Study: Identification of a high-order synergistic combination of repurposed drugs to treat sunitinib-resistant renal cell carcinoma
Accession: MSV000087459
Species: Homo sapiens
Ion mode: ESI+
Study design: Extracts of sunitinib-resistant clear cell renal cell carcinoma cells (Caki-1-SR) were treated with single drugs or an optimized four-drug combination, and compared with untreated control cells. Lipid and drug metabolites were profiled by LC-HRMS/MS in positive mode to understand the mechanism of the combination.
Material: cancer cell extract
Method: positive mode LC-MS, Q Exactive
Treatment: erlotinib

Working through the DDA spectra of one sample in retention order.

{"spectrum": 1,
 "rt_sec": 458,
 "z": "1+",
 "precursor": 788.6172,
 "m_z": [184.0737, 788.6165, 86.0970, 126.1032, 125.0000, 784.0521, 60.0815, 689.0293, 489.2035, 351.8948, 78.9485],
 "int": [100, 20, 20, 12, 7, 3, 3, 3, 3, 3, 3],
 "assignment": ["", "C44H87NO8P+ precursor", "C5H12N+", "", "C2H6O4P+", "", "", "", "", "", ""]}
ID: Level 3: PC 36:1 | C44H86NO8P | [M+H]+. Sum composition; the individual chains are not resolved.

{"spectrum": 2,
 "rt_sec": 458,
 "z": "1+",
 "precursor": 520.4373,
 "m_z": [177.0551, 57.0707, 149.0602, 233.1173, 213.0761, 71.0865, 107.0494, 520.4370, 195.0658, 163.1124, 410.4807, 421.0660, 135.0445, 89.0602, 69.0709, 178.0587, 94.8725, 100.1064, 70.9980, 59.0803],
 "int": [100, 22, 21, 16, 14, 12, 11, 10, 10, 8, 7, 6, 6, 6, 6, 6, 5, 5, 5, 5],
 "assignment": ["C10H9O3+", "C4H9+", "C9H9O2+", "C14H17O3+", "", "C5H11+", "C7H7O+", "C32H58NO4+ precursor", "C10H11O4+", "C11H15O+", "", "", "C8H7O2+", "", "C5H9+", "", "", "", "", ""]}
ID: Likely formula C32H54O4 ([M+NH4]+, ion C32H58NO4+).

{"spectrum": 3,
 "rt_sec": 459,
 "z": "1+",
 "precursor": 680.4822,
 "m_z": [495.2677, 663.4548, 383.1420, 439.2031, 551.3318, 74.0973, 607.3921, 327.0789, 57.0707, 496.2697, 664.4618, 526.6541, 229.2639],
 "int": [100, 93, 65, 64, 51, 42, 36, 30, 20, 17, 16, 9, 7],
 "assignment": ["C30H40O4P+", "C42H64O4P+ loss of NH3", "C22H24O4P+", "C26H32O4P+", "C34H48O4P+", "", "C38H56O4P+ loss of C4H11N", "", "C4H9+", "", "", "", ""]}
ID: The ion is C42H67NO4P+.

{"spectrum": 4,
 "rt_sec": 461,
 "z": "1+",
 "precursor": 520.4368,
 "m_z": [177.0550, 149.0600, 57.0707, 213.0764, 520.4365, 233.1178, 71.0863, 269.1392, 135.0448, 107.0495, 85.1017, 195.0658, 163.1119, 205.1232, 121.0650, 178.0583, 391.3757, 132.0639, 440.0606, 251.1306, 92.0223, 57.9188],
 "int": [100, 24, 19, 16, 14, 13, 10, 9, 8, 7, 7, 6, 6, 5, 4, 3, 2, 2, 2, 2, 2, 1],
 "assignment": ["C10H9O3+", "C9H9O2+", "C4H9+", "", "C32H58NO4+ precursor", "C14H17O3+", "C5H11+", "", "C8H7O2+", "C7H7O+", "C6H13+", "C10H11O4+", "C11H15O+", "C13H17O2+", "", "", "", "", "", "", "", ""]}
ID: Likely formula C32H54O4 ([M+NH4]+, ion C32H58NO4+).

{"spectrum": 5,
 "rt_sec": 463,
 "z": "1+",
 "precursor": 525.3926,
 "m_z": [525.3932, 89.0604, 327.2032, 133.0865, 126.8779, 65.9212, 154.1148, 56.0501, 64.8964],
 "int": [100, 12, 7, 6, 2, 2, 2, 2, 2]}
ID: Likely formula C32H54O4 ([M+Na]+, ion C32H54NaO4+). This ion alone may not settle the call.
